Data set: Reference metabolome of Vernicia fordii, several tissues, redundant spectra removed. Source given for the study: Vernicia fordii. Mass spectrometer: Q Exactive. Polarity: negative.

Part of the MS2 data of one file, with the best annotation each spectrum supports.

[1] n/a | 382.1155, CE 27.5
158.061: 100.00 (C10H8NO-)
382.115: 58.50 (precursor)
202.051: 41.99 (C11H8NO3-)
132.045: 26.00 (C8H6NO-)
75.008: 18.30
87.008: 16.89
59.013: 10.00
220.062: 9.40 (C11H10NO4-)
249.062: 9.20 (C9H13O8-)
71.013: 8.50
237.062: 8.10 (C8H13O8-)
130.065: 5.90 (C9H8N-)
115.055: 5.80 (C9H7-)
159.064: 5.30
89.024: 4.60 (C3H5O3-)
101.024: 3.90
174.056: 3.60
85.028: 3.00
-> Likely formula C17H21NO9 ([M-H]-, ion C17H20NO9-). (p = 1.00).
Candidates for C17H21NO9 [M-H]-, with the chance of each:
- O=C(O)C(Cc1c[nH]c2ccc(O)cc12)OC1OC(CO)C(O)C(O)C1O (in silico) (0.09)
- O=C(O)C(CC1C(=O)Nc2ccccc21)OC1OC(CO)C(O)C(O)C1O (in silico) (0.03)
- other (0.88)

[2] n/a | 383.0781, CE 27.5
121.029: 100.00 (C7H5O2-)
383.078: 32.40 (precursor)
313.072: 18.80 (C17H13O6- loss of C3H2O2)
339.088: 16.80 (C19H15O6- loss of CO2)
311.093: 14.60 (C18H15O5- loss of C2O3)
295.062: 10.70 (C17H11O5- loss of C3H4O3)
191.035: 9.60 (C10H7O4-)
59.013: 8.30
225.055: 8.00 (C14H9O3-)
181.066: 4.90 (C13H9O-)
122.032: 3.90
251.071: 3.80
314.075: 2.40
147.044: 2.20
340.092: 2.10
-> Likely formula C20H16O8 ([M-H]-, ion C20H15O8-). (p = 0.96).
Candidates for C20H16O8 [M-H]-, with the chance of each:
- O=C1OCCOC(=O)c2ccc(cc2)C(=O)OCCOC(=O)c2ccc1cc2 (0.34)
- O=C1OCCOC(=O)c2ccccc2C(=O)OCCOC(=O)c2ccccc21 (0.15)
- O=C1OCCOC(=O)c2cccc(c2)C(=O)OCCOC(=O)c2cccc1c2 (0.09)
- other (0.42)

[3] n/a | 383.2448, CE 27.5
309.208: 100.00 (C18H29O4- loss of C3H6O2)
291.197: 36.69 (C18H27O3- loss of C3H8O3)
310.211: 10.60
383.245: 5.00 (precursor)
292.200: 4.20
247.207: 4.00 (C17H27O-)
211.134: 3.10
273.186: 3.10
59.013: 3.00
165.128: 3.00
181.123: 2.90
91.039: 2.50
195.139: 2.50
221.155: 2.40
113.096: 2.10
-> The ion is C21H35O6-. Likely class: Fatty Acyls. (p = 1.00)

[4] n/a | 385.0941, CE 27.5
177.019: 100.00 (C9H5O4-)
176.011: 79.20
104.026: 15.00
148.016: 13.50
133.029: 12.81 (C8H5O2-)
385.093: 8.70 (precursor)
178.022: 5.50
105.034: 4.60 (C7H5O-)
89.039: 3.20
-> Likely formula C20H18O8 ([M-H]-, ion C20H17O8-). Likely class: Coumarinolignans. (p = 0.97).
Candidates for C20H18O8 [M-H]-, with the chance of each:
- Moluccanin, COc1cc(C2Oc3cc4oc(=O)ccc4cc3OC2CO)cc(OC)c1O (0.10)
- Daphneticin, COc1cc(C2Oc3ccc4ccc(=O)oc4c3OC2CO)cc(OC)c1O (0.09)
- COc1cc(C2Oc3cc4ccc(=O)oc4cc3OC2CO)cc(OC)c1O (0.04)
- other (0.77)

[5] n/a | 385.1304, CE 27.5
137.024: 100.00 (C7H5O3-)
179.107: 87.01 (C11H15O2-)
367.119: 75.29 (C21H19O6- loss of H2O)
125.024: 74.22 (C6H5O3-)
165.019: 68.31 (C8H5O4-)
223.098: 48.80 (C12H15O4-)
167.035: 46.61 (C8H7O4-)
385.131: 43.09 (precursor)
229.087: 42.90 (C14H13O3-)
175.076: 35.40 (C11H11O2-)
59.013: 31.81
164.011: 31.01
71.013: 27.29
323.129: 24.60 (C20H19O4- loss of CH2O3)
146.037: 23.80 (C9H6O2-•)
161.097: 23.50 (C11H13O-)
179.035: 23.00 (C9H7O4-)
217.087: 22.80 (C13H13O3-)
-> Likely formula C21H22O7 ([M-H]-, ion C21H21O7-). (p = 0.95)

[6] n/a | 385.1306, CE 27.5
137.024: 100.00 (C7H5O3-)
165.019: 75.39 (C8H5O4-)
125.024: 72.61 (C6H5O3-)
179.107: 66.41 (C11H15O2-)
367.120: 64.40 (C21H19O6- loss of H2O)
167.035: 40.89 (C8H7O4-)
223.098: 38.60 (C12H15O4-)
385.130: 38.50 (precursor)
229.087: 35.30 (C14H13O3-)
175.076: 34.11 (C11H11O2-)
164.011: 32.91
59.013: 29.81
323.130: 28.91 (C20H19O4- loss of CH2O3)
217.087: 25.90 (C13H13O3-)
179.035: 19.10 (C9H7O4-)
203.071: 18.60 (C12H11O3-)
146.037: 18.20 (C9H6O2-•)
71.013: 18.10
-> Likely formula C21H22O7 ([M-H]-, ion C21H21O7-). (p = 0.95)

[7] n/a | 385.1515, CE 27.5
179.107: 100.00 (C11H15O2-)
223.098: 52.20 (C12H15O4-)
59.013: 20.10
71.013: 18.30
113.024: 18.20 (C5H5O3-)
135.117: 17.70 (C10H15-)
89.023: 10.40
161.097: 10.40 (C11H13O-)
85.028: 8.90
101.023: 7.90
265.109: 7.40 (C14H17O5-)
180.111: 6.10
221.118: 5.20 (C13H17O3-)
119.034: 4.60 (C4H7O4-)
203.107: 4.20 (C13H15O2-)
73.028: 3.80
224.101: 3.70
159.117: 3.50
-> Likely formula C18H26O9 ([M-H]-, ion C18H25O9-). (p = 0.96)

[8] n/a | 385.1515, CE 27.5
179.107: 100.00 (C11H15O2-)
223.098: 77.10 (C12H15O4-)
135.117: 16.60 (C10H15-)
59.013: 10.60
161.097: 8.00 (C11H13O-)
71.013: 6.70
113.024: 6.00 (C5H5O3-)
265.109: 5.50 (C14H17O5-)
180.111: 5.40
224.101: 4.60
89.023: 4.20
137.024: 3.60
385.152: 3.50 (precursor)
165.019: 3.20
203.108: 3.10
101.023: 3.00
73.028: 2.80
85.029: 2.80
-> Likely formula C18H26O9 ([M-H]-, ion C18H25O9-). (p = 0.97)

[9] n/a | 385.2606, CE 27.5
311.224: 100.00 (C18H31O4- loss of C3H6O2)
195.139: 12.70 (C12H19O2-)
312.227: 12.00
293.213: 9.50 (C18H29O3- loss of C3H8O3)
59.013: 5.20
167.144: 3.40
183.139: 3.00
-> The ion is C21H37O6-. Likely class: Fatty Acyls. (p = 1.00)

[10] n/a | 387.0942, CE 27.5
191.056: 100.00 (C7H11O6-)
151.040: 34.01 (C8H7O3-)
387.095: 28.30 (precursor)
123.044: 26.20
93.034: 25.49
173.045: 19.20 (C7H9O5-)
85.028: 19.10
133.029: 16.89 (C8H5O2-)
135.044: 15.10
108.021: 15.00 (C6H4O2-•)
179.035: 13.70 (C9H7O4-)
119.049: 11.40
163.040: 11.20 (C9H7O3-)
177.019: 10.20 (C9H5O4-)
125.024: 10.10 (C6H5O3-)
107.049: 9.70
109.029: 8.30 (C6H5O2-)
121.029: 8.30
-> Likely formula C16H20O11 ([M-H]-, ion C16H19O11-). (p = 0.92)

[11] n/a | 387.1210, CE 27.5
311.104: 100.00 (C17H15N2O4- loss of C2H4O3)
355.094: 40.70 (C18H15N2O6- loss of CH4O)
225.056: 30.91 (C14H9O3-)
387.121: 21.50 (precursor)
160.040: 18.40 (C9H6NO2-)
59.013: 17.70
267.114: 15.50 (C16H15N2O2-)
71.013: 14.90
218.046: 13.20 (C11H8NO4-)
281.057: 11.80 (C15H9N2O4-)
337.084: 10.80 (C18H13N2O5- loss of CH6O2)
312.108: 10.50
89.023: 10.10
188.035: 9.60 (C10H6NO3-)
101.023: 8.30
113.024: 6.10 (C5H5O3-)
204.030: 6.00 (C10H6NO4-)
296.082: 5.90
-> Likely formula C19H20N2O7 ([M-H]-, ion C19H19N2O7-). (p = 0.95)

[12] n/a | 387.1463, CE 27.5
289.073: 100.00 (C15H13O6- loss of C6H10O)
387.146: 52.39 (precursor)
109.029: 28.10 (C6H5O2-)
245.082: 23.30 (C14H13O4-)
123.044: 19.80 (C7H7O2-)
125.024: 19.40 (C6H5O3-)
203.071: 19.40 (C12H11O3-)
343.119: 14.79 (C19H19O6- loss of C2H4O)
205.051: 13.79 (C11H9O4-)
151.040: 12.10 (C8H7O3-)
137.024: 11.80 (C7H5O3-)
97.029: 9.20
290.076: 8.00
161.060: 7.90 (C10H9O2-)
179.036: 6.50 (C9H7O4-)
149.024: 6.20 (C8H5O3-)
187.040: 5.60 (C11H7O3-)
188.047: 5.20
-> Likely formula C21H24O7 ([M-H]-, ion C21H23O7-). Likely class: Flavonoids. (p = 0.99)

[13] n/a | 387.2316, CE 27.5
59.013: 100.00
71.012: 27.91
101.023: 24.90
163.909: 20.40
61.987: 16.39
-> Not annotated.

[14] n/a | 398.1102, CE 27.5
398.110: 100.00 (precursor)
169.014: 46.61 (C7H5O5-)
125.024: 27.91 (C6H5O3-)
123.008: 12.81
313.057: 12.81 (C13H13O9- loss of C4H7NO)
151.003: 10.70
71.013: 6.20
107.013: 5.10
139.003: 4.00
168.006: 4.00
371.099: 4.00 (C16H19O10- loss of HCN)
85.029: 3.90
101.024: 3.00 (C4H5O3-)
59.013: 2.80
113.024: 2.80 (C5H5O3-)
140.011: 2.40
211.025: 2.40 (C9H7O6-)
141.019: 2.30 (C6H5O4-)
-> Likely formula C17H21NO10 ([M-H]-, ion C17H20NO10-). Likely class: Organooxygen compounds. (p = 0.99).
Candidates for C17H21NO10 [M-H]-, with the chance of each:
- CC(C)(C#N)OC1OC(COC(=O)c2cc(O)c(O)c(O)c2)C(O)C(O)C1O (in silico) (0.13)
- other (0.87)

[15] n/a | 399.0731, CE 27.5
355.083: 100.00 (C19H15O7- loss of CO2)
274.013: 25.61
399.073: 14.70 (precursor)
356.087: 11.50
221.009: 4.90
299.020: 4.40
337.072: 4.10 (C19H13O6- loss of CH2O3)
59.013: 4.00
309.078: 3.70
258.017: 3.10
325.036: 3.00
71.013: 2.60
190.027: 2.60
193.014: 2.60
300.028: 2.60
279.030: 2.30
283.025: 2.30
257.009: 2.20
-> Likely formula C20H16O9 ([M-H]-, ion C20H15O9-). (p = 0.99)

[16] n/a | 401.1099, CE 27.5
265.072: 100.00 (C13H13O6-)
401.110: 75.20 (precursor)
87.008: 70.02
179.071: 58.40 (C10H11O3-)
164.047: 28.10 (C9H8O3-•)
179.035: 23.50 (C9H7O4-)
209.082: 22.20 (C11H13O4-)
325.093: 20.40 (C15H17O8- loss of C2H4O3)
341.110: 19.90
89.023: 15.91
194.058: 15.80 (C10H10O4-•)
59.013: 15.70
71.013: 15.60
85.029: 13.40
101.023: 12.30
193.050: 11.70 (C10H9O4-)
166.027: 11.20 (C8H6O4-•)
113.024: 10.80 (C5H5O3-)
-> The ion is C17H21O11-. (p = 1.00)

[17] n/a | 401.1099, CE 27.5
401.110: 100.00 (precursor)
295.083: 65.58 (C14H15O7-)
265.072: 44.80 (C13H13O6-)
87.008: 26.61
355.104: 18.99 (C16H19O9- loss of CH2O2)
277.072: 17.10 (C14H13O6-)
179.071: 15.60 (C10H11O3-)
341.111: 10.40
178.063: 9.90 (C10H10O3-•)
383.099: 8.90 (C17H19O10- loss of H2O)
163.039: 7.40
71.013: 7.10
191.035: 6.90 (C10H7O4-)
176.047: 6.30
209.082: 5.90 (C11H13O4-)
296.087: 5.70
181.050: 5.60 (C9H9O4-)
59.013: 5.50
-> The ion is C17H21O11-. (p = 0.98)

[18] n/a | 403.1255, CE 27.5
403.125: 100.00 (precursor)
167.034: 96.48 (C8H7O4-)
241.072: 93.60 (C11H13O6-)
226.048: 58.59 (C10H10O6-•)
181.050: 53.71 (C9H9O4-)
166.027: 46.70 (C8H6O4-•)
182.058: 32.30 (C9H10O4-•)
388.102: 21.30 (C16H20O11-•)
153.055: 20.40 (C8H9O3-)
329.089: 15.70 (C14H17O9- loss of C3H6O2)
225.040: 14.00 (C10H9O6-)
123.045: 5.90 (C7H7O2-)
242.075: 5.50
197.082: 5.40 (C10H13O4-)
59.013: 5.30
151.003: 5.00
169.014: 5.00 (C7H5O5-)
139.040: 4.90 (C7H7O3-)
-> The ion is C17H23O11-. Likely class: Organooxygen compounds. (p = 0.99)

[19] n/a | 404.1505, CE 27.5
306.077: 100.00 (C10H16N3O6S- loss of C6H10O)
143.046: 67.82 (C5H7N2O3-)
128.035: 47.00 (C5H6NO3-)
272.090: 28.49 (C10H14N3O6-)
74.024: 18.90
99.055: 18.60
160.007: 17.60 (C5H6NO3S-)
254.079: 16.70 (C10H12N3O5-)
179.046: 13.00 (C8H7N2O3-)
210.088: 12.10 (C9H12N3O3-)
59.013: 11.60
288.066: 9.60 (C10H14N3O5S-)
86.024: 7.90
58.029: 7.40
87.055: 6.80
71.013: 6.50
177.033: 6.30
89.023: 5.90
-> Likely formula C16H27N3O7S ([M-H]-, ion C16H26N3O7S-). Likely class: Carboxylic acids and derivatives. (p = 0.98).
Candidates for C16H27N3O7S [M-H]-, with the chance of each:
- CCCC(CC=O)SCC(NC(=O)CCC(N)C(=O)O)C(=O)NCC(=O)O (0.20)
- other (0.80)

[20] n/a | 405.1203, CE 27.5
289.073: 100.00 (C15H13O6-)
133.050: 73.39 (C5H9O4-)
59.013: 64.89
125.024: 47.71 (C6H5O3-)
183.102: 31.20 (C10H15O3-)
271.062: 25.49 (C15H11O5-)
109.029: 20.80 (C6H5O2-)
71.013: 16.39
245.082: 16.30 (C14H13O4-)
203.071: 14.90 (C12H11O3-)
137.024: 14.10 (C7H5O3-)
123.044: 12.90 (C7H7O2-)
290.076: 8.80
253.050: 8.50 (C15H9O4-)
87.008: 8.30
89.023: 8.30
145.029: 7.90 (C9H5O2-)
151.039: 7.60 (C8H7O3-)
-> The ion is C20H21O9-. Likely class: Flavonoids. (p = 0.93)

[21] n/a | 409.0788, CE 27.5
247.025: 100.00 (C12H7O6-)
409.079: 26.10 (precursor)
246.017: 17.30
248.029: 6.50
191.035: 5.60 (C10H7O4-)
190.027: 5.40
217.014: 5.10
218.022: 4.90
125.024: 4.60
219.030: 3.30 (C11H7O5-)
301.000: 3.10
137.024: 2.90
203.035: 2.50 (C11H7O4-)
-> Level 3: related to the [M-H]- ion of 1,5,8-trihydroxy-3-[(2S,3R,4S,5S,6R)-3,4,5-trihydroxy-6-(hydroxymethyl)oxan-2-yl]oxyxanthen-9-one, O=c1c2c(O)cc(OC3OC(CO)C(O)C(O)C3O)cc2oc2c(O)ccc(O)c12, with -C (-12.0000 Da). 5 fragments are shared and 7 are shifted. That gives C18H18O11 ([M-H]-). The formula is firmer than the structure.

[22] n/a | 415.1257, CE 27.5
415.126: 100.00 (precursor)
169.014: 37.60 (C7H5O5-)
125.024: 25.10 (C6H5O3-)
123.008: 23.71
151.003: 18.40
139.003: 8.10
71.013: 6.30
168.006: 6.00 (C7H4O5-•)
140.011: 5.20 (C6H4O4-•)
107.013: 4.80
101.024: 4.40 (C4H5O3-)
85.028: 4.30
111.008: 3.60 (C5H3O3-)
141.018: 3.40 (C6H5O4-)
177.040: 3.10 (C6H9O6-)
59.013: 3.00
101.060: 2.70 (C5H9O2-)
211.025: 2.60 (C9H7O6-)
-> Likely formula C18H24O11 ([M-H]-, ion C18H23O11-). (p = 1.00)

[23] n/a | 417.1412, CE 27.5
255.088: 100.00 (C12H15O6-)
240.064: 61.08 (C11H12O6-•)
181.050: 55.81 (C9H9O4-)
225.040: 51.32 (C10H9O6-)
59.013: 33.59
166.027: 13.20 (C8H6O4-•)
196.074: 12.40 (C10H12O4-•)
161.045: 10.90 (C6H9O5-)
71.013: 8.70
149.024: 7.20 (C8H5O3-)
357.157: 7.20
256.092: 6.60
101.023: 6.40
417.136: 6.40 (precursor)
75.008: 4.70
113.024: 4.40 (C5H5O3-)
123.008: 3.80
121.029: 3.70
-> Likely formula C18H26O11 ([M-H]-, ion C18H25O11-). (p = 0.97)

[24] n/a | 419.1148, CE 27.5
125.024: 100.00 (C6H5O3-)
137.024: 81.10 (C7H5O3-)
271.062: 35.21 (C15H11O5-)
145.029: 24.80 (C9H5O2-)
269.083: 21.59 (C16H13O4-)
159.044: 16.20 (C10H7O2-)
57.033: 15.20
59.013: 14.90
253.051: 14.29 (C15H9O4-)
150.032: 12.70 (C8H6O3-•)
149.024: 11.10 (C8H5O3-)
109.029: 10.30 (C6H5O2-)
83.013: 10.10
185.061: 9.70 (C12H9O2-)
161.061: 9.50 (C10H9O2-)
419.115: 9.40 (precursor)
375.124: 8.40 (C23H19O5- loss of CO2)
71.013: 8.00
-> Likely formula C24H20O7 ([M-H]-, ion C24H19O7-). (p = 0.99).
Candidates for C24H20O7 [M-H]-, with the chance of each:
- O=C(C=Cc1ccccc1)OC1Cc2c(O)cc(O)cc2OC1c1ccc(O)c(O)c1 (in silico) (0.12)
- other (0.88)

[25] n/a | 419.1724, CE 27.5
389.162: 100.00 (C21H25O7- loss of CH2O)
175.040: 28.91 (C10H7O3-)
190.063: 28.00 (C11H10O3-•)
191.071: 22.30 (C11H11O3-)
205.087: 22.30 (C12H13O3-)
59.013: 20.70
193.050: 13.20 (C10H9O4-)
344.102: 12.40
390.165: 11.50
180.043: 11.40 (C9H8O4-•)
207.066: 10.70 (C11H11O4-)
194.058: 10.30 (C10H10O4-•)
137.024: 10.20 (C7H5O3-)
189.055: 9.50 (C11H9O3-)
208.074: 9.50
125.024: 8.80 (C6H5O3-)
197.118: 8.80 (C11H17O3-)
176.047: 8.70
-> Likely formula C22H28O8 ([M-H]-, ion C22H27O8-). (p = 0.98).
Candidates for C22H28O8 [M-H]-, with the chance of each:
- COc1cc(CC2COC(c3cc(OC)c(O)c(OC)c3)C2CO)cc(OC)c1O (0.43)
- other (0.57)

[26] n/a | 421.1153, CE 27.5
313.057: 100.00 (C13H13O9-)
149.995: 67.19
151.003: 10.80
125.024: 8.60 (C6H5O3-)
314.061: 7.80
59.013: 4.00
95.013: 3.50
123.008: 3.40
107.013: 3.00
81.034: 2.20
137.024: 2.20
169.014: 2.00
-> Likely formula C20H22O10 ([M-H]-, ion C20H21O10-). (p = 0.97)

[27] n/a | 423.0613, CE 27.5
119.049: 100.00 (C8H7O-)
423.059: 94.92 (precursor)
163.040: 40.70 (C9H7O3-)
199.007: 29.49 (C8H7O4S-)
181.050: 17.00 (C9H9O4-)
215.002: 16.30 (C8H7O5S-)
135.045: 15.20 (C8H7O2-)
261.008: 10.60 (C9H9O7S-)
79.956: 10.50
217.052: 9.40
59.013: 9.20
96.969: 9.10
289.036: 6.10 (C14H9O7-)
78.958: 5.80
71.013: 5.70
343.103: 4.50 (C15H19O9- loss of SO3)
191.056: 4.40 (C7H11O6-)
242.997: 4.10 (C9H7O6S-)
-> Likely formula C15H20O12S ([M-H]-, ion C15H19O12S-). (p = 0.97).
Candidates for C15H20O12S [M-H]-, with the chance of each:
- O=C(O)C(Cc1ccc(OS(=O)(=O)O)cc1)OC1OC(CO)C(O)C(O)C1O (in silico) (0.10)
- O=C(OC1OC(CO)C(O)C(O)C1O)C(O)Cc1ccc(OS(=O)(=O)O)cc1 (in silico) (0.06)
- other (0.84)

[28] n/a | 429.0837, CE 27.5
429.084: 100.00 (precursor)
397.057: 36.30 (C20H13O9- loss of CH4O)
353.031: 20.50
325.036: 13.70 (C17H9O7-)
59.013: 11.90
311.021: 6.60
323.993: 5.80
398.060: 4.70
269.010: 4.00
298.013: 3.90
312.026: 3.40
324.999: 3.00
297.005: 2.90
297.041: 2.90 (C16H9O6-)
327.015: 2.80
354.036: 2.50
369.062: 2.20 (C19H13O8- loss of C2H4O2)
283.997: 2.00
-> Likely formula C21H18O10 ([M-H]-, ion C21H17O10-). (p = 0.99)

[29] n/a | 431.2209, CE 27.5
152.995: 100.00 (C3H6O5P-)
78.958: 68.90
431.221: 14.79 (precursor)
96.969: 5.60
59.013: 3.70
171.006: 2.70
-> Lipid LPA 18:3 (C21H37O7P, [M-H]-); chains and positions are not fixed. (p = 0.97)
